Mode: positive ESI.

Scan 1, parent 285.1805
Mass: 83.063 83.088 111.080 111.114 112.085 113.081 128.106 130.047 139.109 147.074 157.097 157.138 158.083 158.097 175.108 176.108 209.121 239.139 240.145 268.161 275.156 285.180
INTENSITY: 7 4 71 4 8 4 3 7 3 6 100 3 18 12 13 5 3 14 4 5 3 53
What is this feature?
Likely formula C14H24N2O4 ([M+H]+, ion C14H25N2O4+). (p = 0.91). It comes off at 3.6 min.
Peak formulas, by exact mass: 285.180 = C14H25N2O4+ (precursor); 239.139 = C12H19N2O3+; 176.108 = C11H14NO+; 175.108 = C7H15N2O3+; 158.083 = C7H12NO3+; 157.097 = C7H13N2O2+; 111.080 = C7H11O+

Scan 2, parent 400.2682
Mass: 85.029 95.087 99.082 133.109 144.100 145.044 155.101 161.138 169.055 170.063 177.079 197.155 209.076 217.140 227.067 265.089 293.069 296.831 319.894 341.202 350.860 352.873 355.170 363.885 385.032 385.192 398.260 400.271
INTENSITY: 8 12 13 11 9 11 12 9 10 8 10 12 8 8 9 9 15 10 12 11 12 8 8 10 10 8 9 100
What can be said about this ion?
acylcarnitine; CAR 14:2;O2; C21H37NO6; [M+H]+. The places of the oxygens and of any double bond are not determined. It comes off at 3.8 min.
Peak formulas, by exact mass: 400.271 = C21H38NO6+ (precursor); 197.155 = C12H21O2+; 144.100 = C7H14NO2+; 99.082 = C6H11O+; 95.087 = C7H11+; 85.029 = C4H5O2+

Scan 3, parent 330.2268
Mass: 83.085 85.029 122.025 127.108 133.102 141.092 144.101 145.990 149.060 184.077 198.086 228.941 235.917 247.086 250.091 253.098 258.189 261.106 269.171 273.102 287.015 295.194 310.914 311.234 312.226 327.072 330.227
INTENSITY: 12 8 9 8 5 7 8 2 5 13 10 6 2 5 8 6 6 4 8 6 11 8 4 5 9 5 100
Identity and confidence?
[M+H]+ of CAR 10:1;O, C17H31NO5 (rule-based lipid annotation). It comes off at 3.8 min.
Peak formulas, by exact mass: 330.227 = C17H32NO5+ (precursor); 295.194 = C17H27O4+; 149.060 = C9H9O2+; 144.101 = C7H14NO2+; 141.092 = C8H13O2+; 133.102 = C10H13+; 122.025 = C6H4NO2+; 85.029 = C4H5O2+; 83.085 = C6H11+

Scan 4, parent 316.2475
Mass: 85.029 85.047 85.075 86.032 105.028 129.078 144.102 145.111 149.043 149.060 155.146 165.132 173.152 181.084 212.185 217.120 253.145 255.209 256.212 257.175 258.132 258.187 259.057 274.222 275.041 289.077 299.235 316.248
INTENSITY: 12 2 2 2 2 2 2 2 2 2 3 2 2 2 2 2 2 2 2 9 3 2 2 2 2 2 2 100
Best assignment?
CAR 10:0, C17H33NO4, [M+H]+; acylcarnitine by its class-specific fragments. Branching and the place of the chain on the backbone are not determined. It comes off at 4.4 min.
Peak formulas, by exact mass: 316.248 = C17H34NO4+ (precursor); 257.175 = C14H25O4+; 173.152 = C10H21O2+; 149.060 = C9H9O2+; 144.102 = C7H14NO2+; 85.029 = C4H5O2+

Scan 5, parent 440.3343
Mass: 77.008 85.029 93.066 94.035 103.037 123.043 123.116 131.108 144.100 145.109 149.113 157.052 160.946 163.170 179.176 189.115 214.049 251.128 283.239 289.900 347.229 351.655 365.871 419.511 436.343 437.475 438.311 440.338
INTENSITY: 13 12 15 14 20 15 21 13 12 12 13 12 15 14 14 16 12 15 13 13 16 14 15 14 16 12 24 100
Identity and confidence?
Fragments are those of a acylcarnitine. Mass fits CAR 18:2;O, C25H45NO5, as [M+H]+. Only the carbons, unsaturation and extra oxygens of the chain are known. It comes off at 4.8 min.
Peak formulas, by exact mass: 440.338 = C25H46NO5+ (precursor); 144.100 = C7H14NO2+; 131.108 = C7H15O2+; 123.116 = C9H15+; 123.043 = C7H7O2+; 103.037 = C4H7O3+; 85.029 = C4H5O2+

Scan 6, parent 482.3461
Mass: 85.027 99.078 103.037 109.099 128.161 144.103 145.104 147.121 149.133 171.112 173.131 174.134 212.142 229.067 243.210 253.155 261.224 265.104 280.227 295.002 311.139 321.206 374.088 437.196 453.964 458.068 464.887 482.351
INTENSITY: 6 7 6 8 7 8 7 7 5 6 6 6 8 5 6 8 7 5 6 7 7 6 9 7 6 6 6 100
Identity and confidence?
[M+H]+ of CAR 20:3;O2, C27H47NO6 (rule-based lipid annotation). The places of the oxygens and of any double bond are not determined. It comes off at 4.8 min.
Peak formulas, by exact mass: 482.351 = C27H48NO6+ (precursor); 321.206 = C19H29O4+; 280.227 = C17H30NO2+; 261.224 = C18H29O+; 243.210 = C18H27+; 212.142 = C15H18N+; 173.131 = C13H17+; 149.133 = C11H17+; 144.103 = C7H14NO2+; 109.099 = C8H13+; 103.037 = C4H7O3+; 85.027 = C4H5O2+

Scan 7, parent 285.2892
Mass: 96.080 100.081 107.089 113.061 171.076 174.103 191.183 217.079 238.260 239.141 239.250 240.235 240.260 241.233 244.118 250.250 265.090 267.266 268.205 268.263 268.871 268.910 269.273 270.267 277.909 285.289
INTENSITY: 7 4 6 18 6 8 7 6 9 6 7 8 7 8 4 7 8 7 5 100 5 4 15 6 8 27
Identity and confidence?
Likely formula C17H36N2O ([M+H]+, ion C17H37N2O+). (p = 0.93). It comes off at 5.1 min.
Peak formulas, by exact mass: 285.289 = C17H37N2O+ (precursor); 268.263 = C17H34NO+; 250.250 = C17H32N+; 240.235 = C15H30NO+; 239.250 = C15H31N2+; 96.080 = C6H10N+

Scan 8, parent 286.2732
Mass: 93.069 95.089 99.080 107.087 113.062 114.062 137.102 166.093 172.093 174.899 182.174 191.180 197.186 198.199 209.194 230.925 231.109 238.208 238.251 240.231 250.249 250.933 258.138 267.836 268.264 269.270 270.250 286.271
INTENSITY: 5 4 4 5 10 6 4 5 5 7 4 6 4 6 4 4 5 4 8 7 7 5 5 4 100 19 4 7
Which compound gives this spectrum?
Likely formula C17H35NO2 ([M+H]+, ion C17H36NO2+). (p = 0.98). It comes off at 5.2 min.
Peak formulas, by exact mass: 286.271 = C17H36NO2+ (precursor); 268.264 = C17H34NO+; 240.231 = C15H30NO+; 238.251 = C16H32N+; 191.180 = C14H23+; 107.087 = C8H11+; 93.069 = C7H9+

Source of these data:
Source: Homo sapiens
Mass spectrometer: maXis
Study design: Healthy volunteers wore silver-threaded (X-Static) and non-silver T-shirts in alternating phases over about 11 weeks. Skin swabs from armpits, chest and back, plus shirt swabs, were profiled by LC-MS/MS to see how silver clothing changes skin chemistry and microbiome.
This injection: material: skin swab, armpit; clinical group: healthy; time: Week 6; method: reverse phase C18, positive ESI, Maxis Impact II
Dataset: Lululemon clothes study
Tags: clothes, beauty
